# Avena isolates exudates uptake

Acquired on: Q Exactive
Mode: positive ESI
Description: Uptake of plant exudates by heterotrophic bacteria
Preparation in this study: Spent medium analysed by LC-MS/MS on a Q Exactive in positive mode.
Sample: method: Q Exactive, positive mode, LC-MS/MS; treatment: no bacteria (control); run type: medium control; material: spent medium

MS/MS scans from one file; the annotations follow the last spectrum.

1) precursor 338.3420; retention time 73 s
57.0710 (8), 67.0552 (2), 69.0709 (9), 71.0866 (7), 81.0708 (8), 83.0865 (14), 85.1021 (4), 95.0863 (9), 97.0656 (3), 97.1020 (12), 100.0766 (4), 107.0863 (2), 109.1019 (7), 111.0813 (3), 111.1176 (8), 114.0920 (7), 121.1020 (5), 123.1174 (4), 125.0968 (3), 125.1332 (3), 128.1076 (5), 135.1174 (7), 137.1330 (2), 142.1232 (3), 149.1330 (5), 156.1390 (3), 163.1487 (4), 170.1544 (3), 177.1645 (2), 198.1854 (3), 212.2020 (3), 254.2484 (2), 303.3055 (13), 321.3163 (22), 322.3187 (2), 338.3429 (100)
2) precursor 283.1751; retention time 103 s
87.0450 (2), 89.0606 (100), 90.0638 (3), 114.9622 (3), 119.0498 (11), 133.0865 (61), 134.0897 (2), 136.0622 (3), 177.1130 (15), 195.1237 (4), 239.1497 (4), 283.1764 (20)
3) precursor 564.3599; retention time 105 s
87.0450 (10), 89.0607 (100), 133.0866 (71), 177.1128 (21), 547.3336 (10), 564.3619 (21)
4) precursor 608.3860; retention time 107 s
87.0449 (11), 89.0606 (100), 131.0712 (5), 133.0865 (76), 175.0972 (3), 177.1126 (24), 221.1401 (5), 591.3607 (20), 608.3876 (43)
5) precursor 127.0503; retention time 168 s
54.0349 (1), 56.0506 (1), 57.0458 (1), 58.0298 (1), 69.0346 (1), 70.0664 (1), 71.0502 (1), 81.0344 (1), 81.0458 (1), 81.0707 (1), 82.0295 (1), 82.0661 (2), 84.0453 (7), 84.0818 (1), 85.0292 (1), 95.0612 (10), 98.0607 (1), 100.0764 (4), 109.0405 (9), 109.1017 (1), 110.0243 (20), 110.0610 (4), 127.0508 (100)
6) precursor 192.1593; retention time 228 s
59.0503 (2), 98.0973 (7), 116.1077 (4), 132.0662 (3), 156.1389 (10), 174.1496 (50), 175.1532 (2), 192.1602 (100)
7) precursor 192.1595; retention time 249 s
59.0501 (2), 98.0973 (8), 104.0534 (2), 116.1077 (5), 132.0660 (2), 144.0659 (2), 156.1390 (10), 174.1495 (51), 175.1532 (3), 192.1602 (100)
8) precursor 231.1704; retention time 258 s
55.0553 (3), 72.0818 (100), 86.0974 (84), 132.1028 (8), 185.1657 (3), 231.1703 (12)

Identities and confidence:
1 (338.3420): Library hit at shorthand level: FA 22:1 amide | C22H43NO | [M+H]+. Double-bond position and branching are not determined. Compound class: fatty acid amide.
Peaks:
  57.0710 C4H9+
  67.0552 C5H7+
  69.0709 C5H9+
  71.0866 C5H11+
  81.0708 C6H9+
  83.0865 C6H11+
  85.1021 C6H13+
  95.0863 C7H11+
  97.0656 C6H9O+
  97.1020 C7H13+
  100.0766 C5H10NO+
  107.0863 C8H11+
  109.1019 C8H13+
  111.0813 C7H11O+
  111.1176 C8H15+
  114.0920 C6H12NO+
  121.1020 C9H13+
  123.1174 C9H15+
  125.0968 C8H13O+
  125.1332 C9H17+
  128.1076 C7H14NO+
  135.1174 C10H15+
  137.1330 C10H17+
  142.1232 C8H16NO+
  149.1330 C11H17+
  156.1390 C9H18NO+
  163.1487 C12H19+
  170.1544 C10H20NO+
  177.1645 C13H21+
  198.1854 C12H24NO+
  212.2020 C13H26NO+
  254.2484 C16H32NO+ loss of C6H12
  303.3055 C22H39+ loss of H2O + NH3
  321.3163 C22H41O+ loss of NH3
  338.3429 C22H44NO+ precursor
2 (283.1751): [M+H]+, C12H26O7, OCCOCCOCCOCCOCCOCCO, Hexaethylene glycol [level 2].
Peaks:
  87.0450 C4H7O2+
  89.0606 C4H9O2+
  133.0865 C6H13O3+
  177.1130 C8H17O4+
  195.1237 C8H19O5+ loss of C4H8O2
  239.1497 C10H23O6+ loss of C2H4O
  283.1764 C12H27O7+ precursor
3 (564.3599): Level 2: dodecaethylene glycol | C24H50O13 | [M+NH4]+ | OCCOCCOCCOCCOCCOCCOCCOCCOCCOCCOCCOCCO. (Organic oxygen compounds / Organooxygen compounds).
Peaks:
  87.0450 C4H7O2+
  89.0607 C4H9O2+
  133.0866 C6H13O3+
  177.1128 C8H17O4+
  547.3336 C24H51O13+ loss of NH3
  564.3619 C24H54NO13+ precursor
4 (608.3860): HO-PEG13-OH, C26H54O14, [M+NH4]+, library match (level 2). SMILES OCCOCCOCCOCCOCCOCCOCCOCCOCCOCCOCCOCCOCCO.
Peaks:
  87.0449 C4H7O2+
  89.0606 C4H9O2+
  133.0865 C6H13O3+
  177.1126 C8H17O4+
  221.1401 C10H21O5+
  608.3876 C26H58NO14+ precursor
5 (127.0503): Tentative: Thymine (C5H6N2O2, [M+H]+), Cc1cnc(O)nc1O, or a close isomer.
Peaks:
  54.0349 C3H4N+ loss of C2H3NO2
  56.0506 C3H6N+ loss of C2HNO2
  82.0295 C4H4NO+ loss of CH3NO
  84.0453 C4H6NO+ loss of HNCO
  109.0405 C5H5N2O+ loss of H2O
  110.0243 C5H4NO2+ loss of NH3
  127.0508 C5H7N2O2+ precursor
6 (192.1593): C9H21NO3, seen as [M+H]+. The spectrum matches Triisopropanolamine, CC(O)CN(CC(C)O)CC(C)O (MSI level 2).
Peaks:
  59.0503 C3H7O+
  98.0973 C6H12N+ loss of C3H10O3
  116.1077 C6H14NO+ loss of C3H8O2
  156.1389 C9H18NO+ loss of 2 H2O
  174.1496 C9H20NO2+ loss of H2O
  192.1602 C9H22NO3+ precursor
7 (192.1595): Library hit: Triisopropanolamine; C9H21NO3; [M+H]+; CC(O)CN(CC(C)O)CC(C)O.
Peaks:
  59.0501 C3H7O+
  98.0973 C6H12N+ loss of C3H10O3
  116.1077 C6H14NO+ loss of C3H8O2
  156.1390 C9H18NO+ loss of 2 H2O
  174.1495 C9H20NO2+ loss of H2O
  192.1602 C9H22NO3+ precursor
8 (231.1704): C11H22N2O3, seen as [M+H]+. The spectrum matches ValylIsoleucine, CCC(C)C(NC(=O)C(N)C(C)C)C(=O)O (MSI level 2). A positional isomer or stereoisomer could give the same spectrum. (Organic acids and derivatives > Carboxylic acids and derivatives).
Peaks:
  55.0553 C4H7+
  72.0818 C4H10N+
  86.0974 C5H12N+
  132.1028 C6H14NO2+ loss of C5H9NO
  185.1657 C10H21N2O+ loss of CH2O2
  231.1703 C11H23N2O3+ precursor
